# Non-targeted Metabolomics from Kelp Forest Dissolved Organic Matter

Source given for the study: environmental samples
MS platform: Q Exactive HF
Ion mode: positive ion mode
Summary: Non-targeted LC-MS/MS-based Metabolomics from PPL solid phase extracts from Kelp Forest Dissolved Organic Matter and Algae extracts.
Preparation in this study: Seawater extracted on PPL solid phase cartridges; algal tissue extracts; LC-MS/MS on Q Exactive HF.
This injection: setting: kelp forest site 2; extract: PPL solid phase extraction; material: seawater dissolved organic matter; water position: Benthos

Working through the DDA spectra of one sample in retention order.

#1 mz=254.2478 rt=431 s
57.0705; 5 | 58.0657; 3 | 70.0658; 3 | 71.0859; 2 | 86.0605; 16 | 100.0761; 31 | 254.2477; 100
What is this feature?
Composition C16H32NO+; not identified further.

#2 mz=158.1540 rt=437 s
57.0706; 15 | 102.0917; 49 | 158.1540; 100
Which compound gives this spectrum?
C9H20NO+; most likely C9H19NO as [M+H]+. No structure assigned.

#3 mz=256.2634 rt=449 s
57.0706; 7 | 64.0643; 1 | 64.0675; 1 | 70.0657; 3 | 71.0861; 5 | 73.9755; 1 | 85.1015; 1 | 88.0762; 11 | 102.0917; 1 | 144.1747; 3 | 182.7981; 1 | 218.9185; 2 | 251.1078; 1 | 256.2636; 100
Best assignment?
C16H34NO+; most likely C16H33NO as [M+H]+. No structure assigned.
Possible structures for C16H33NO [M+H]+ (probability): 4-Dodecylmorpholine, CCCCCCCCCCCCN1CCOCC1, p=0.24; not listed, p=0.76

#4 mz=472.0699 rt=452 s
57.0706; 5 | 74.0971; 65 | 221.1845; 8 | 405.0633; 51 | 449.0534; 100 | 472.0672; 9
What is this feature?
Not annotated.

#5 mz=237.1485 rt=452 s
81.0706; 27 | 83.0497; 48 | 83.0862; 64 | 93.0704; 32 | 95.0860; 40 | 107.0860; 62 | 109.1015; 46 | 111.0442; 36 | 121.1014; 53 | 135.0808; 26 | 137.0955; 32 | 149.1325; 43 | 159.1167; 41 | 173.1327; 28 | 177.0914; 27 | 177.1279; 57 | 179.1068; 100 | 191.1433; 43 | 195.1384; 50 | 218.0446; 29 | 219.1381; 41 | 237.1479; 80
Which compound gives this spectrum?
Level 3: related to the [M+H-2H2O]+ ion of Dihydroartemisinin, CC1CCC2C(C)C(O)OC3OC4(C)CCC1C32OO4, with -C (-12.0000 Da). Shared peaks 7, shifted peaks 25. Ion formula C14H21O3+. The scaffold is a hypothesis.

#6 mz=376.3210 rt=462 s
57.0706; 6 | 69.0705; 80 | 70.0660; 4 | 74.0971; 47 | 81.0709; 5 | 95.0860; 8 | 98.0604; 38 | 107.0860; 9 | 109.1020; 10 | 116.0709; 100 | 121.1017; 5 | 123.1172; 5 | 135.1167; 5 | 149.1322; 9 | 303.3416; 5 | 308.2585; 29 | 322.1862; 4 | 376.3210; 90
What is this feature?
C24H42NO2+; most likely C24H41NO2 as [M+H]+. No structure assigned.

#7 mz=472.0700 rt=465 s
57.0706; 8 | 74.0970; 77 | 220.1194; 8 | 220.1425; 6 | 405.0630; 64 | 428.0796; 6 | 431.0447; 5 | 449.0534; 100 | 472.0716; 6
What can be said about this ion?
Unassigned.

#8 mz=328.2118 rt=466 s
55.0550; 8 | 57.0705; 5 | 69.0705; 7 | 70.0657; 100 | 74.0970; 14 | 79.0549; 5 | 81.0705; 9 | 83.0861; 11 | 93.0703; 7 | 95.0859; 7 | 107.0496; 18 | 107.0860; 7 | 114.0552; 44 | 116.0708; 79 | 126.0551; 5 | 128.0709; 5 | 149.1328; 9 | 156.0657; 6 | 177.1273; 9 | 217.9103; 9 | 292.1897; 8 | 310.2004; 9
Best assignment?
Composition C17H30NO5+; not identified further.

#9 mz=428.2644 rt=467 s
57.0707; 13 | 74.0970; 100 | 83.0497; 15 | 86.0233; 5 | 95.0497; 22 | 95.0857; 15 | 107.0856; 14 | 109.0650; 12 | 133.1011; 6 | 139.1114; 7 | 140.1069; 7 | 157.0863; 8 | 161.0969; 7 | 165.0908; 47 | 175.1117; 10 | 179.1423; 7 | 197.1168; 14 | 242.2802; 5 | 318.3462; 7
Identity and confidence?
Composition C22H38NO7+; not identified further.

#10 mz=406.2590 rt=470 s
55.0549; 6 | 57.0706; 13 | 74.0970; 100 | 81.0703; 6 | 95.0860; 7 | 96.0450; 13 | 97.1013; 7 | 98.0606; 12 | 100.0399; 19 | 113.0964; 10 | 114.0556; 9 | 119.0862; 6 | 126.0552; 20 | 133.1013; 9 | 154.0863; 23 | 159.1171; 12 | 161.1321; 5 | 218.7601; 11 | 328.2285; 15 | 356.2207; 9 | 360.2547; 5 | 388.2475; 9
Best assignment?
Composition C23H36NO5+; not identified further.

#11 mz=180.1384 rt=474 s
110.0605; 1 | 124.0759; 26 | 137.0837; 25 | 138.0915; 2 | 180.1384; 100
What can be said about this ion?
Composition C11H18NO+; not identified further.

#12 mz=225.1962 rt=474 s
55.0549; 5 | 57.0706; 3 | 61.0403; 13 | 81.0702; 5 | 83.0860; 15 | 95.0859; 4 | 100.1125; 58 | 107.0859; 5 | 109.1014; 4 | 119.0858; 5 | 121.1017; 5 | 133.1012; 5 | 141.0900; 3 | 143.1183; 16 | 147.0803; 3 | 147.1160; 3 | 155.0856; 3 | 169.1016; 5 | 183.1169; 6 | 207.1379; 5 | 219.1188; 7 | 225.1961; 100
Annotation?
Dicyclohexylurea, O=C(NC1CCCCC1)NC1CCCCC1; C13H24N2O, [M+H]+. No standard was run.
Possible structures for C13H24N2O [M+H]+ (probability): Dicyclohexylurea, O=C(NC1CCCCC1)NC1CCCCC1, p=1.00; not listed, p=0.00

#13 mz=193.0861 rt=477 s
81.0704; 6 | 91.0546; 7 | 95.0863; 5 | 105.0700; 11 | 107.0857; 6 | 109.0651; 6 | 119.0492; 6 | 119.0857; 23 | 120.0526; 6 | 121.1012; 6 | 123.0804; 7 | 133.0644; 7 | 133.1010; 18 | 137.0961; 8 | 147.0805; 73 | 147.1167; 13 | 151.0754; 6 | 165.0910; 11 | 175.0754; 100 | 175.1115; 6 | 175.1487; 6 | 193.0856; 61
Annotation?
C11H13O3+; most likely C11H12O3 as [M+H]+. No structure assigned.

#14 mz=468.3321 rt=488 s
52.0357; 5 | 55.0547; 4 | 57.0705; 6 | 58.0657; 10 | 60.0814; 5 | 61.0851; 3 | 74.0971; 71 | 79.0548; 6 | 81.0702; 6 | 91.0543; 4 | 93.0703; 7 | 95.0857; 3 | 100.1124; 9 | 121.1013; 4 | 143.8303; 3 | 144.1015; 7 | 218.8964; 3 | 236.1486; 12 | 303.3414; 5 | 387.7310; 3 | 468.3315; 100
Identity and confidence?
Lipid: LDGTS 16:3 (C26H45NO6, [M+H]+).

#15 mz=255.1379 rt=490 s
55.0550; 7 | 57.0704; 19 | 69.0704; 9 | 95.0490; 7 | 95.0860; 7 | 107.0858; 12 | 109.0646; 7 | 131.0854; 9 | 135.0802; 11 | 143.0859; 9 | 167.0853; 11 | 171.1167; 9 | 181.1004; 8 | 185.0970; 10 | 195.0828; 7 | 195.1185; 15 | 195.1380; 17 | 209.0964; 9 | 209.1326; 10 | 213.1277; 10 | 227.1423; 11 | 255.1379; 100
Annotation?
Composition C17H19O2+; not identified further.

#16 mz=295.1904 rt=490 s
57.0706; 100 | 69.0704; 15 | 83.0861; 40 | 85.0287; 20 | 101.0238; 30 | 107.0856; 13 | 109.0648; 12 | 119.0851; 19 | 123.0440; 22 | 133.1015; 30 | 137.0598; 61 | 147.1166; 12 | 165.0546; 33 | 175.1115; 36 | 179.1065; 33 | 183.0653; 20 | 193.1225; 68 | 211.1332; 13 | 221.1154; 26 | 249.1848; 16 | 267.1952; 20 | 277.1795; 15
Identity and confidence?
Composition C17H27O4+; not identified further.

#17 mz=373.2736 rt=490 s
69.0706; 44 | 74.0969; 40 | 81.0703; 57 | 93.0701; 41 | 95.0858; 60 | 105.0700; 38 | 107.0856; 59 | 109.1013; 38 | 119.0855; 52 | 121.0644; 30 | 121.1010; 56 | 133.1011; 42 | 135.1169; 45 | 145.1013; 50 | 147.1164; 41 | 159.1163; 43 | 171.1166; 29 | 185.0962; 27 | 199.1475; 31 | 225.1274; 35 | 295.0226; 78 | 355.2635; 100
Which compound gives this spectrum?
Composition C24H37O3+; not identified further.

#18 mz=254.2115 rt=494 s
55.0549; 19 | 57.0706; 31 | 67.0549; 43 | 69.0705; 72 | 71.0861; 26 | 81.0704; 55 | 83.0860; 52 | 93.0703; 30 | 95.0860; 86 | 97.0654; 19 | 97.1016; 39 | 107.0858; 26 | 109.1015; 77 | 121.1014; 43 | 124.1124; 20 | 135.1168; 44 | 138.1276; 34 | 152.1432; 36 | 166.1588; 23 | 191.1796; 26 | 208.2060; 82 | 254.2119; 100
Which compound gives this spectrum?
Composition C15H28NO2+; not identified further.

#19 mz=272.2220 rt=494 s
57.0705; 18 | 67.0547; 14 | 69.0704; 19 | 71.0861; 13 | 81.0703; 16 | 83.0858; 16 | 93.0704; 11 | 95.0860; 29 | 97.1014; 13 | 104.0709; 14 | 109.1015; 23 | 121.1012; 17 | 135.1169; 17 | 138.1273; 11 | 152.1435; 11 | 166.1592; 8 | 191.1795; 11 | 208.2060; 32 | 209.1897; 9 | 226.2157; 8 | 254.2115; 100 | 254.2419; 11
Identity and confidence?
C15H30NO3+; most likely C15H29NO3 as [M+H]+. No structure assigned.
Possible structures for C15H29NO3 [M+H]+ (probability): 15-amino-15-oxopentadecanoic acid, NC(=O)CCCCCCCCCCCCCC(=O)O (in silico), p=0.16; not listed, p=0.84

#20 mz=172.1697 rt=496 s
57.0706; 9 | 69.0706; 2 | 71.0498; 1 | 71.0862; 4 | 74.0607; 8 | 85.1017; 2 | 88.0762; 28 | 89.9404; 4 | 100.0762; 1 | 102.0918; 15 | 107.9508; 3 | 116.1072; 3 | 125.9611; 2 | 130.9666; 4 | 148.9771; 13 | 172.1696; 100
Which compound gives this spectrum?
C10H22NO+; most likely C10H21NO as [M+H]+. No structure assigned.
Possible structures for C10H21NO [M+H]+ (probability): Decanamide, CCCCCCCCCC(N)=O, p=0.49; not listed, p=0.51
